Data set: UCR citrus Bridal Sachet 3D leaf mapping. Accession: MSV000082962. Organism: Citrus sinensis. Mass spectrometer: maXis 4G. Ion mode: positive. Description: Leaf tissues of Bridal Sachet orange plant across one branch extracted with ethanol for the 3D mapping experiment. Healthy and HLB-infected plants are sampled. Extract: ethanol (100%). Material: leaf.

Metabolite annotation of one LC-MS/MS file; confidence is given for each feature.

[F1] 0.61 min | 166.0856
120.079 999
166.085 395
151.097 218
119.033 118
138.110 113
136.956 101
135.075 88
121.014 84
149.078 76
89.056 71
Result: Likely formula C9H11NO2 ([M+H]+, ion C9H12NO2+). Estimated probability 0.97.
Chance of each structure for C9H11NO2 [M+H]+: Phenylalanine, NC(Cc1ccccc1)C(=O)O 0.18; other 0.82
Peak formulas, by exact mass: 166.085 precursor; 120.079 C8H10N+ (loss of CH2O2)

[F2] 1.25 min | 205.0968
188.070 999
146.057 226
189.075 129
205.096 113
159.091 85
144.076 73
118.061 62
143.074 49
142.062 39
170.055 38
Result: Level 2: Tryptophan | C11H12N2O2 | [M+H]+ | c1cccc2c(CC(N)C(=O)O)c[nH]c12 The isomer O=C(O)CNCc1c[nH]c2ccccc12 fits about as well. Belongs to Organoheterocyclic compounds / Indoles and derivatives.
Peak formulas, by exact mass: 205.096 precursor; 188.070 C11H10NO2+ (loss of NH3); 159.091 C10H11N2+ (loss of CH2O2)

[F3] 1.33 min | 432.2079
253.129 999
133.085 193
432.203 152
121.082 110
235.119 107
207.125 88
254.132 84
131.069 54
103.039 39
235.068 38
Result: The ion is C16H34NO12+. Estimated probability 0.92.
Peak formulas, by exact mass: 432.203 precursor; 133.085 C6H13O3+; 131.069 C6H11O3+

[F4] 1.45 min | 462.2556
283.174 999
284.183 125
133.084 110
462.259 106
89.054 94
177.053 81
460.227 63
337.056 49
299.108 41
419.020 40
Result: Likely formula C18H36O12 ([M+NH4]+, ion C18H40NO12+). Likely class: Organooxygen compounds. Estimated probability 0.91.
Chance of each structure for C18H36O12 [M+NH4]+: OCCOCCOCCOCCOCCOCCOC1OC(CO)C(O)C(O)C1O (in silico) 0.20; other 0.80
Peak formulas, by exact mass: 284.183 C15H26NO4+ (loss of C3H14O8); 283.174 C12H27O7+ (loss of C6H13NO5); 177.053 C10H9O3+

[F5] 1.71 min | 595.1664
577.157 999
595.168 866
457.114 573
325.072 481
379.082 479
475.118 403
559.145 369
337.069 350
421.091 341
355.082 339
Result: The ion is C27H31O15+. Estimated probability 1.00.
Peak formulas, by exact mass: 595.168 precursor; 577.157 C27H29O14+ (loss of H2O); 559.145 C27H27O13+ (loss of 2 H2O); 475.118 C23H23O11+ (loss of C4H8O4); 379.082 C14H19O12+; 355.082 C19H15O7+; 337.069 C19H13O6+

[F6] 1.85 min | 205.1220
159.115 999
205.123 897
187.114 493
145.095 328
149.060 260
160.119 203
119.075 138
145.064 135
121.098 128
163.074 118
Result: The ion is C13H17O2+. Estimated probability 0.98.
Peak formulas, by exact mass: 205.123 precursor; 163.074 C10H11O2+ (loss of C3H6); 159.115 C12H15+ (loss of CH2O2); 149.060 C9H9O2+ (loss of C4H8); 145.064 C10H9O+ (loss of C3H8O)

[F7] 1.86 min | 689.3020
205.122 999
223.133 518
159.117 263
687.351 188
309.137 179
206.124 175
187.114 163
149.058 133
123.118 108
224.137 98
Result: The ion is C32H49O16+. This ion alone may not settle the call. Estimated probability 0.96.
Peak formulas, by exact mass: 223.133 C13H19O3+; 205.122 C13H17O2+; 159.117 C12H15+; 149.058 C9H9O2+

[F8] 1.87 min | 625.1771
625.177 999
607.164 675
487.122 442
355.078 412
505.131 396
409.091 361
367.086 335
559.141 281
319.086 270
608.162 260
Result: The ion is C28H33O16+. Estimated probability 0.98.
Peak formulas, by exact mass: 625.177 precursor; 607.164 C28H31O15+ (loss of H2O); 559.141 C27H27O13+ (loss of CH6O3); 505.131 C24H25O12+ (loss of C4H8O4); 487.122 C24H23O11+ (loss of C4H10O5); 367.086 C13H19O12+; 355.078 C19H15O7+; 319.086 C9H19O12+

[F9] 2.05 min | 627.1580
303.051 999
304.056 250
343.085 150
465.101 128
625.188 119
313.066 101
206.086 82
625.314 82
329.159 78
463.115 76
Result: The ion is C27H31O17+. Estimated probability 0.96.
Peak formulas, by exact mass: 465.101 C21H21O12+ (loss of C6H10O5); 343.085 C11H19O12+; 329.159 C16H25O7+; 303.051 C15H11O7+

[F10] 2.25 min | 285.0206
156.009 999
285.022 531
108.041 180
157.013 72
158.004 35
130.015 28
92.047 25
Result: [M+H]+ of C10H9ClN4O2S: Sulfachloropyridazine, Nc1ccc(S(=O)(=O)Nc2ccc(Cl)nn2)cc1. Likely class: Benzene and substituted derivatives. Estimated probability 0.91.
Chance of each structure for C10H9ClN4O2S [M+H]+: Sulfachloropyridazine, Nc1ccc(S(=O)(=O)Nc2ccc(Cl)nn2)cc1 0.91; Sulfaclozine, Nc1ccc(S(=O)(=O)Nc2cncc(Cl)n2)cc1 0.04; other 0.05

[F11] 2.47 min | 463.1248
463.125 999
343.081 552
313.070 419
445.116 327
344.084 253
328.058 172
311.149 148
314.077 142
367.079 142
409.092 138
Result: The ion is C22H23O11+. Likely class: Flavonoids. Estimated probability 1.00.
Peak formulas, by exact mass: 463.125 precursor; 409.092 C22H17O8+ (loss of 3 H2O); 367.079 C20H15O7+ (loss of C2H8O4); 343.081 C18H15O7+ (loss of C4H8O4); 313.070 C17H13O6+ (loss of C5H10O5)

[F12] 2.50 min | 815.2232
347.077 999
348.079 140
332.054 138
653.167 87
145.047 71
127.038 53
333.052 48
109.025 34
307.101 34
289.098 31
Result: Likely formula C35H42O22 ([M+H]+, ion C35H43O22+). Estimated probability 0.92.
Chance of each structure for C35H42O22 [M+H]+: COc1cc(-c2oc3c(OC)c(O)cc(O)c3c(=O)c2OC2OC(COC(=O)CC(C)(O)CC(=O)OC3OC(CO)C(O)C(O)C3O)C(O)C(O)C2O)ccc1O 0.16; other 0.84
Peak formulas, by exact mass: 653.167 C29H33O17+ (loss of C6H10O5); 347.077 C17H15O8+; 127.038 C6H7O3+

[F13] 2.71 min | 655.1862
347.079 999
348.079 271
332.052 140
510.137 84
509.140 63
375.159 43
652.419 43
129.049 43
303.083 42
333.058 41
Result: The ion is C29H35O17+. Likely class: Flavonoids. Estimated probability 1.00.
Peak formulas, by exact mass: 509.140 C27H25O10+ (loss of C2H10O7); 375.159 C24H23O4+; 347.079 C10H19O13+; 303.083 C16H15O6+

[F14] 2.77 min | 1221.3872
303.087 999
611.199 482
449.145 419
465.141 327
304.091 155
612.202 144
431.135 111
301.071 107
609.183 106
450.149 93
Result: The ion is C56H69O30+. Likely class: Flavonoids. Estimated probability 1.00.
Chance of each structure for C28H34O15 [2M+H]+: Hesperidin, COc1ccc(C2CC(=O)c3c(O)cc(OC4OC(COC5OC(C)C(O)C(O)C5O)C(O)C(O)C4O)cc3O2)cc1O 0.30; Neohesperidin, COc1ccc(C2CC(=O)c3c(O)cc(OC4OC(CO)C(O)C(O)C4OC4OC(C)C(O)C(O)C4O)cc3O2)cc1O 0.15; Clematin, COc1cc(C2CC(=O)c3c(O)cc(OC4OC(COC5OC(C)C(O)C(O)C5O)C(O)C(O)C4O)cc3O2)ccc1O 0.04; other 0.51
Peak formulas, by exact mass: 303.087 C16H15O6+; 301.071 C16H13O6+

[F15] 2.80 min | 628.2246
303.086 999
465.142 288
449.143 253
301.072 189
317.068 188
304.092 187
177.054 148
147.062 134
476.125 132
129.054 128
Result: The ion is C28H38NO15+. Estimated probability 1.00.
Peak formulas, by exact mass: 449.143 C22H25O10+ (loss of C6H13NO5); 317.068 C9H17O12+; 303.086 C16H15O6+; 301.072 C16H13O6+; 177.054 C10H9O3+; 129.054 C6H9O3+

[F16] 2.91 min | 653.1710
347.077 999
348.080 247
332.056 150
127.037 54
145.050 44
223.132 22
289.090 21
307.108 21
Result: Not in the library, but it fragments like Spinacetin 3-gentiobioside (COc1cc(-c2oc3cc(O)c(OC)c(O)c3c(=O)c2OC2OC(COC3OC(CO)C(O)C(O)C3O)C(O)C(O)C2O)ccc1O) offset by -18.0106 = -H2O. Ion formula C29H33O17+. The link is tentative.
Peak formulas, by exact mass: 347.077 C17H15O8+; 145.050 C6H9O4+; 127.037 C6H7O3+

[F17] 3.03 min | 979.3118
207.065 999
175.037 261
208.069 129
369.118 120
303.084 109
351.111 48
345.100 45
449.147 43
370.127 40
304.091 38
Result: The ion is C45H55O24+. Estimated probability 0.99.
Peak formulas, by exact mass: 369.118 C17H21O9+; 351.111 C10H23O13+; 345.100 C11H21O12+; 303.084 C16H15O6+; 207.065 C11H11O4+; 175.037 C10H7O3+

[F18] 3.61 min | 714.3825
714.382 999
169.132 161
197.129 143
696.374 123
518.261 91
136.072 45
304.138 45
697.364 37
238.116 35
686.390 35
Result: Likely formula C35H51N7O9 ([M+H]+, ion C35H52N7O9+). Likely class: Carboxylic acids and derivatives. Estimated probability 0.95.
Chance of each structure for C35H51N7O9 [M+H]+: CC(C)C1NC(=O)C2CCCN2C(=O)C(C(C)C)NC(=O)C2CCCN2C(=O)C(C(C)O)NC(=O)CNC(=O)C(Cc2ccc(O)cc2)NC1=O (in silico) 0.21; other 0.79
Peak formulas, by exact mass: 714.382 precursor; 696.374 C35H50N7O8+ (loss of H2O); 686.390 C34H52N7O8+ (loss of CO); 197.129 C10H17N2O2+; 169.132 C9H17N2O+; 136.072 C3H10N3O3+

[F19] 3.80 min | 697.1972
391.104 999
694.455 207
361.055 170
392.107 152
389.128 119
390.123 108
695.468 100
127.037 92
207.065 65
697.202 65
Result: Likely formula C31H36O18 ([M+H]+, ion C31H37O18+). Estimated probability 0.90.
Chance of each structure for C31H36O18 [M+H]+: COc1cc(-c2oc3c(OC)c(O)c(OC)c(OC)c3c(=O)c2OC2OC(COC(=O)CC(C)(O)CC(=O)O)C(O)C(O)C2O)ccc1O 0.26; other 0.74
Peak formulas, by exact mass: 697.202 precursor; 389.128 C13H25O13+; 361.055 C17H13O9+; 207.065 C11H11O4+

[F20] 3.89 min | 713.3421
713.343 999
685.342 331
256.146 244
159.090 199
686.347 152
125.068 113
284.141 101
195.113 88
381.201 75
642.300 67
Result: Likely formula C37H44N8O7 ([M+H]+, ion C37H45N8O7+). Likely class: Carboxylic acids and derivatives. Estimated probability 0.93.
Chance of each structure for C37H44N8O7 [M+H]+: CC1NC(=O)CNC(=O)CNC(=O)C(Cc2ccccc2)NC(=O)C(Cc2c[nH]c3ccccc23)NC(=O)C2CCCN2C(=O)C2CCCN2C1=O (in silico) 0.21; other 0.79
Peak formulas, by exact mass: 713.343 precursor; 685.342 C36H45N8O6+ (loss of CO); 642.300 C34H40N7O6+ (loss of C3H5NO); 284.141 C21H18N+; 195.113 C10H15N2O2+; 159.090 C10H11N2+
